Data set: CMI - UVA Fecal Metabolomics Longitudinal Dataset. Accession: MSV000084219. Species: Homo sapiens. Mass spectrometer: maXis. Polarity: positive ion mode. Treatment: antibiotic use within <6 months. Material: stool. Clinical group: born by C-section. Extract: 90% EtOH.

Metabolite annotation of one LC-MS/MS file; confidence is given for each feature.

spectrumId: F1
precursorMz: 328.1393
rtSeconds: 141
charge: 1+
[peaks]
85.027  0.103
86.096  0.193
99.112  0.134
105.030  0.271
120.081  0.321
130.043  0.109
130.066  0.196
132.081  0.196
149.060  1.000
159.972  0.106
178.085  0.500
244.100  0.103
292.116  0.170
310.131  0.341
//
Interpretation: The ion is C15H22NO7+. Estimated probability 0.99.

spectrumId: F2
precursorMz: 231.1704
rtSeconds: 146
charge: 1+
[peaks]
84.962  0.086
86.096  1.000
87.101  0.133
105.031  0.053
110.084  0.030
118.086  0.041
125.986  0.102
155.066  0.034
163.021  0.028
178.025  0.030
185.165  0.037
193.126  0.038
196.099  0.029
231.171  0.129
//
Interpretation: Ion C11H23N2O3+, likely [M+H]+ of C11H22N2O3; structure open. Likely class: Carboxylic acids and derivatives. Estimated probability 0.94.

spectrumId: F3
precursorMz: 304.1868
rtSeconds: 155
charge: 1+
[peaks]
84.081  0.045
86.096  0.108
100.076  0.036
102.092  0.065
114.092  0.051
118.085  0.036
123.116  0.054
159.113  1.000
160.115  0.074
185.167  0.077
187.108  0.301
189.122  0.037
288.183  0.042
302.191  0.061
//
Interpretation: Assigned ions: 187.108 C8H15N2O3+, 159.113 C7H15N2O2+, 123.116 C9H15+, 114.092 C6H12NO+, 102.092 C5H12NO+, 86.096 C5H12N+. Ion C13H26N3O5+, likely [M+H]+ of C13H25N3O5; structure open. Estimated probability 0.93.
Chance of each structure for C13H25N3O5 [M+H]+: Ser-Val-Val, CC(C)C(NC(=O)C(NC(=O)C(N)CO)C(C)C)C(=O)O, p=42%; not listed, p=58%

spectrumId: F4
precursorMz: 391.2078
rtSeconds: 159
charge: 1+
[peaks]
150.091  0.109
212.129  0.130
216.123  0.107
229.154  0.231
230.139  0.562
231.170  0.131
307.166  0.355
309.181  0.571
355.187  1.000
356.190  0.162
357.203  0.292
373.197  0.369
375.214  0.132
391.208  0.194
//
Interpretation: Ion C17H31N2O8+, likely [M+H]+ of C17H30N2O8; structure open. Likely class: Carboxylic acids and derivatives. Estimated probability 0.81.

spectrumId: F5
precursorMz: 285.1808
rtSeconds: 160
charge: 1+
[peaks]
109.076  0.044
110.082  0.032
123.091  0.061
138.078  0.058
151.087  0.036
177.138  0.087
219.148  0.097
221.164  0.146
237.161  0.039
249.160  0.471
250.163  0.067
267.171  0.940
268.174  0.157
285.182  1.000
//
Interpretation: Ion C14H25N2O4+, likely [M+H]+ of C14H24N2O4; structure open. Estimated probability 0.89.

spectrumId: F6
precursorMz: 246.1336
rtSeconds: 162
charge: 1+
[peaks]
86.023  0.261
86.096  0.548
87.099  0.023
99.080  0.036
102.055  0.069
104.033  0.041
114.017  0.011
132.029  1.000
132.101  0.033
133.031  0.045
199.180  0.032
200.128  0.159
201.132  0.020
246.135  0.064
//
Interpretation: Peaks explained: 200.128 C10H18NO3+, 132.029 C4H6NO4+, 104.033 C3H6NO3+, 102.055 C4H8NO2+, 86.096 C5H12N+, 86.023 C3H4NO2+. Ion C11H20NO5+, likely [M+H]+ of C11H19NO5; structure open. Estimated probability 0.99.
Chance of each structure for C11H19NO5 [M+H]+: CCCCCC(=O)CC(NCC(=O)O)C(=O)O (in silico), p=20%; not listed, p=80%

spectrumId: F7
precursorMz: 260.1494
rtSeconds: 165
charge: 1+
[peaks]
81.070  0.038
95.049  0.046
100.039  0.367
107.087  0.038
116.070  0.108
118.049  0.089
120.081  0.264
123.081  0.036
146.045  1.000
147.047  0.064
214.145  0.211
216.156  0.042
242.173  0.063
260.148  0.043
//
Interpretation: Peaks explained: 146.045 C5H8NO4+, 120.081 C8H10N+, 100.039 C4H6NO2+. Ion C12H22NO5+, likely [M+H]+ of C12H21NO5; structure open. Estimated probability 0.94.
Chance of each structure for C12H21NO5 [M+H]+: CCCCCC(=O)CC(NC(C)C(=O)O)C(=O)O (in silico), p=20%; not listed, p=80%

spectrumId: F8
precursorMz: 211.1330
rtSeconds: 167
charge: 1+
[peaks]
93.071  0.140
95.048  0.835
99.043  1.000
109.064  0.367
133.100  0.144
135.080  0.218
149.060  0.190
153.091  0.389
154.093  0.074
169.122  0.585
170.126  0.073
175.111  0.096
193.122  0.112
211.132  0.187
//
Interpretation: Peaks explained: 169.122 C10H17O2+, 99.043 C5H7O2+, 95.048 C6H7O+. The ion is C12H19O3+. Estimated probability 1.00.

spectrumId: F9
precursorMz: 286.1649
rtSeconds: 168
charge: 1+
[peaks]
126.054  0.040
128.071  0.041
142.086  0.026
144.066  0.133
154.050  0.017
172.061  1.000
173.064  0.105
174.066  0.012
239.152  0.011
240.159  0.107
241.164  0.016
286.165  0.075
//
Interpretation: Ion C14H24NO5+, likely [M+H]+ of C14H23NO5; structure open. Estimated probability 0.97.

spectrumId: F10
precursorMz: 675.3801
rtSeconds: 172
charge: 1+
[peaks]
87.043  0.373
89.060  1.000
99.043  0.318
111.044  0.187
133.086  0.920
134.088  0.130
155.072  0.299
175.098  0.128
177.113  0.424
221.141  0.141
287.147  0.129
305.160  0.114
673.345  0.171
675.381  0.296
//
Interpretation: The ion is C30H59O16+. Another ion of the same compound would help confirm this. Estimated probability 0.91.

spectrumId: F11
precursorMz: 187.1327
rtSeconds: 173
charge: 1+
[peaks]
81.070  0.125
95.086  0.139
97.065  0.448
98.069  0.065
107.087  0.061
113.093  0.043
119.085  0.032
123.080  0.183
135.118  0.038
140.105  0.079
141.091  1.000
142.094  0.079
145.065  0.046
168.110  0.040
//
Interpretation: Peaks explained: 141.091 C8H13O2+, 123.080 C8H11O+, 97.065 C6H9O+. Ion C10H19O3+, likely [M+H]+ of C10H18O3; structure open. Estimated probability 0.92.
Chance of each structure for C10H18O3 [M+H]+: ethyl 3-(oxan-3-yl)propanoate, CCOC(=O)CCC1CCCOC1, p=9%; ethyl 2-(2-methyloxan-4-yl)acetate, CCOC(=O)CC1CCOC(C)C1, p=4%; not listed, p=87%

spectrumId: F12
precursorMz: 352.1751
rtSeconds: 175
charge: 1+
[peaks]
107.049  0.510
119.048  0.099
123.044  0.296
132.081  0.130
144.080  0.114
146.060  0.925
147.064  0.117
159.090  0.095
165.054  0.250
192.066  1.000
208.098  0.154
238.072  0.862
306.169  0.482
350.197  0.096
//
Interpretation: Ion C18H26NO6+, likely [M+H]+ of C18H25NO6; structure open. Estimated probability 0.91.

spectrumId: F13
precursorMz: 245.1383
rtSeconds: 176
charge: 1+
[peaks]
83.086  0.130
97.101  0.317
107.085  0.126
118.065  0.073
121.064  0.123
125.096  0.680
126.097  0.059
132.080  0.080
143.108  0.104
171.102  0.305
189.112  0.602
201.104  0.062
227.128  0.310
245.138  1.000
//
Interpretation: The ion is C12H21O5+. Estimated probability 0.99.

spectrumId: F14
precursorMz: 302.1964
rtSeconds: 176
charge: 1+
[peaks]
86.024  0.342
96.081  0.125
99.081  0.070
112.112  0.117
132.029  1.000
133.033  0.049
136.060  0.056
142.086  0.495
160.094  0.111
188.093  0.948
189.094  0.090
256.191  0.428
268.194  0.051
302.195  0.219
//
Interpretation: Ion C15H28NO5+, likely [M+H]+ of C15H27NO5; structure open. Likely class: Carboxylic acids and derivatives. Estimated probability 0.97.

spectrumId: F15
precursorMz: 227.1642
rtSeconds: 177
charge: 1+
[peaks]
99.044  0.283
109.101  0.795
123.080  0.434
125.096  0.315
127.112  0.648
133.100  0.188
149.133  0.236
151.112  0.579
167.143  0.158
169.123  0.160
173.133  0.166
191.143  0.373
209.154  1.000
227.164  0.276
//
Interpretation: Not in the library, but it fragments like 7-methylidene-10-oxo-4-propan-2-ylundec-5-enoic acid (C=C(C=CC(CCC(=O)O)C(C)C)CCC(C)=O) offset by -26.0157 = -C2H2. Ion C13H23O3+, neutral C13H22O3. Treat the relationship as a lead only.

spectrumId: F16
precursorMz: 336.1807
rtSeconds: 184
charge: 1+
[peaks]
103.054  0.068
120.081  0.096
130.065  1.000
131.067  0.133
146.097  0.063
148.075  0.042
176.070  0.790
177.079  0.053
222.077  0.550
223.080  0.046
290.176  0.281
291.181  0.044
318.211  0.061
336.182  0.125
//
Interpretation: Ion C18H26NO5+, likely [M+H]+ of C18H25NO5; structure open. Estimated probability 0.96.
Chance of each structure for C18H25NO5 [M+H]+: CCCCCC(=O)CC(NC(Cc1ccccc1)C(=O)O)C(=O)O (in silico), p=17%; not listed, p=83%

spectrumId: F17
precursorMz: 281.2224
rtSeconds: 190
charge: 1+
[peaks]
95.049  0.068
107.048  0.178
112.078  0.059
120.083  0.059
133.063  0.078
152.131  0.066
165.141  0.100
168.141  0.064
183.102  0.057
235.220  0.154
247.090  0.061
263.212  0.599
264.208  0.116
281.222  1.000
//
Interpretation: Peaks explained: 263.212 C16H27N2O+, 107.048 C7H7O+, 95.049 C6H7O+. The ion is C16H29N2O2+. Estimated probability 0.92.

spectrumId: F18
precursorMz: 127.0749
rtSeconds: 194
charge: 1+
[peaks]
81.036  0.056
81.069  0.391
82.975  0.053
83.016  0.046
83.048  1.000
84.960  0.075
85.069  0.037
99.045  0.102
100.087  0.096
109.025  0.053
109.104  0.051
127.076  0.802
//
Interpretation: The ion is C7H11O2+. Estimated probability 1.00.
Chance of each structure for C7H10O2 [M+H]+: 5-methyl-3-oxohex-4-enal, CC(C)=CC(=O)CC=O, p=16%; ethenyl 3-methylbut-2-enoate, C=COC(=O)C=C(C)C, p=8%; not listed, p=76%

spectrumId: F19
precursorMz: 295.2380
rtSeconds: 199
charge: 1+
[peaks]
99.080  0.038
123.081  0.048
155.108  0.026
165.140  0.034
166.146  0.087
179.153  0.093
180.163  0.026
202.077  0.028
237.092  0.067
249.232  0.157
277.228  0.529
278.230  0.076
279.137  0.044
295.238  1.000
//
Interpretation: The ion is C17H31N2O2+. Estimated probability 0.96.

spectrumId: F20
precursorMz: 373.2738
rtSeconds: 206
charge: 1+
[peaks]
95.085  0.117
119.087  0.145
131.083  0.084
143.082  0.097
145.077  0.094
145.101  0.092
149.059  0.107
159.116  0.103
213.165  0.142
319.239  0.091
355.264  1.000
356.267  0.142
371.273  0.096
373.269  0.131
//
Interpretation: The ion is C24H37O3+. Estimated probability 1.00.

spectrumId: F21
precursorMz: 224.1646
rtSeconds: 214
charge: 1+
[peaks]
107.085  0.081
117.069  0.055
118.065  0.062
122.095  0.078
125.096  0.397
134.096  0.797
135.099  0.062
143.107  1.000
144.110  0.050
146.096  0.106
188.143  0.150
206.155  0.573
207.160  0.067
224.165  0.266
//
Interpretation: Fragment formulas: 143.107 C8H15O2+, 134.096 C9H12N+. Ion C13H22NO2+, likely [M+H]+ of C13H21NO2; structure open. Estimated probability 0.96.

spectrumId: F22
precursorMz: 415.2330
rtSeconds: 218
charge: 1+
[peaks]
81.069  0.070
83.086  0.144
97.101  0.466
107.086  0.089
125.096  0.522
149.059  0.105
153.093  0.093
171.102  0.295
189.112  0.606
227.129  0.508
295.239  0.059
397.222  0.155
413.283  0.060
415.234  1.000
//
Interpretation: The ion is C21H35O8+. Estimated probability 0.94.

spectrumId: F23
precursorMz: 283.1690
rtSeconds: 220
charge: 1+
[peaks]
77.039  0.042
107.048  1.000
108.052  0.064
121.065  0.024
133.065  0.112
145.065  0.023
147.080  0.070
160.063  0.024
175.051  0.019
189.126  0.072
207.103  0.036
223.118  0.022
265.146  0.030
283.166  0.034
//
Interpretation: The ion is C19H23O2+. Estimated probability 1.00.
Chance of each structure for C19H24O3 [M+H-H2O]+: Centrolobol, Oc1ccc(CCCCC(O)CCc2ccc(O)cc2)cc1, p=10%; not listed, p=90%

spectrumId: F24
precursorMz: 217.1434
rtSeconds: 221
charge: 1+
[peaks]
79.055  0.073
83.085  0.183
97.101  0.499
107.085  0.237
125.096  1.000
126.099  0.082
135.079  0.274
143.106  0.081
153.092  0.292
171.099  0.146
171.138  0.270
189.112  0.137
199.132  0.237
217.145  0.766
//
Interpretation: Fragment formulas: 125.096 C8H13O+, 97.101 C7H13+. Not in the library, but it fragments like Azelaic acid (O=C(O)CCCCCCCC(=O)O) offset by +28.0313 = +C2H4. So [M+H]+ of C11H20O4. The scaffold is a hypothesis.

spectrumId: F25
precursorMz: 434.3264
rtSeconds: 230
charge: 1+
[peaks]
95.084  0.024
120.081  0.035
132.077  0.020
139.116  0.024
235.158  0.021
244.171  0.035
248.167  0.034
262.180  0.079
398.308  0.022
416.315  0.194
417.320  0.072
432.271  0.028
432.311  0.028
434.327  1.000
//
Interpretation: The ion is C26H44NO4+. Estimated probability 0.99.

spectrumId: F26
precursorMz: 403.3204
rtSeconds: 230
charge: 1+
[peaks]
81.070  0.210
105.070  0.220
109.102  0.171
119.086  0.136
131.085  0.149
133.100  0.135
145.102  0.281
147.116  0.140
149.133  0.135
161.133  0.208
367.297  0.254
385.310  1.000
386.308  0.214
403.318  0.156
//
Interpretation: The ion is C26H43O3+. Estimated probability 1.00.

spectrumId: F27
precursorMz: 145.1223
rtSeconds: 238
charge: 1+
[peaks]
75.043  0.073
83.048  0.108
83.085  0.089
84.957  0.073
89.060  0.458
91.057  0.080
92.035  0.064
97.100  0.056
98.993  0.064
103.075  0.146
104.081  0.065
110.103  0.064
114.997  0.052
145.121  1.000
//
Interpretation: Ion C8H17O2+, likely [M+H]+ of C8H16O2; structure open. Estimated probability 0.94.
Chance of each structure for C8H16O2 [M+H]+: octanoate, CCCCCCCC(=O)O, p=36%; Methyl heptanoate, CCCCCCC(=O)OC, p=6%; not listed, p=58%

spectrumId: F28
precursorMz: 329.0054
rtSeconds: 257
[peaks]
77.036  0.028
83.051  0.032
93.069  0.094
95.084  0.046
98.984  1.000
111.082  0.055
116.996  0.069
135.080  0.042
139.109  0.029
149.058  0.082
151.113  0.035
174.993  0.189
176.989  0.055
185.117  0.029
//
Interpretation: Unassigned.

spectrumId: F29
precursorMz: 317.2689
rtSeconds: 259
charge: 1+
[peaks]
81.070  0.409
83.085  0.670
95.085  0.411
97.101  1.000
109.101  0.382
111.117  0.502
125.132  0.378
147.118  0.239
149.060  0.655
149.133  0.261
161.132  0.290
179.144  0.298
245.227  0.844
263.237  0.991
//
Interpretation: Assigned ions: 263.237 C18H31O+, 111.117 C8H15+, 97.101 C7H13+, 83.085 C6H11+. Ion C18H37O4+, likely [M+H]+ of C18H36O4; structure open. Estimated probability 0.97.

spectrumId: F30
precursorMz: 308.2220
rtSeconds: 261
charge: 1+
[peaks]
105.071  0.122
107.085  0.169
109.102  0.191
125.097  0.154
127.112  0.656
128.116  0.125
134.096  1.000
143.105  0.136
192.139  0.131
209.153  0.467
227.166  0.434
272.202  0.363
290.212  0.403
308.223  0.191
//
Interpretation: Peaks explained: 209.153 C13H21O2+, 134.096 C9H12N+, 127.112 C8H15O+, 109.102 C8H13+. The ion is C18H30NO3+. Estimated probability 0.99.

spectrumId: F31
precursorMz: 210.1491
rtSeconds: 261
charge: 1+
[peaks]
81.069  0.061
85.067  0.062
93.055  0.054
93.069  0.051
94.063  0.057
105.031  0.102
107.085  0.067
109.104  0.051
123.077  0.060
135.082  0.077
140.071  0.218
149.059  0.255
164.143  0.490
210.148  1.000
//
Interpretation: Assigned ions: 164.143 C11H18N+, 140.071 C7H10NO2+. The ion is C12H20NO2+. Estimated probability 0.99.
Chance of each structure for C12H19NO2 [M+H]+: 2-(1-adamantyl)-2-aminoacetic acid, NC(C(=O)O)C12CC3CC(CC(C3)C1)C2, p=14%; not listed, p=86%

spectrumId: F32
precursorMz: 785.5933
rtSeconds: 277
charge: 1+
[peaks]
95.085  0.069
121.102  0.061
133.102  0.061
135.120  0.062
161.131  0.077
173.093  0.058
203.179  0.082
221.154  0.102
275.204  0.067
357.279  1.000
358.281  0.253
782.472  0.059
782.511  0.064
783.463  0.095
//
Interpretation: Fragments: 357.279 C24H37O2+, 203.179 C15H23+, 95.085 C7H11+. The ion is C48H81O8+. Likely class: Steroids and steroid derivatives. Estimated probability 0.99.

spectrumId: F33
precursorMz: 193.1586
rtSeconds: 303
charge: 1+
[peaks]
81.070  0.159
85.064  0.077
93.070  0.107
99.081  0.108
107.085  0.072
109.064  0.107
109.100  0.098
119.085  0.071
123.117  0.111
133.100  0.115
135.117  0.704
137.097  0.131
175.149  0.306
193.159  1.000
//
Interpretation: Fragments: 135.117 C10H15+, 133.100 C10H13+, 123.117 C9H15+, 109.064 C7H9O+, 93.070 C7H9+, 81.070 C6H9+. The ion is C13H21O+. Estimated probability 1.00.
Chance of each structure for C13H20O [M+H]+: Ionone, CC(=O)C=CC1C(C)=CCCC1(C)C, p=25%; beta-ionone, CC(=O)C=CC1=C(C)CCCC1(C)C, p=14%; pseudoionone, CC(=O)C=CC=C(C)CCC=C(C)C, p=7%; Cycloionone, CC1=CC=C2C(C)(C)CCCC2(C)O1, p=7%; CC(=O)CCC1=C(C)C=CCC1(C)C, p=5%; not listed, p=42%
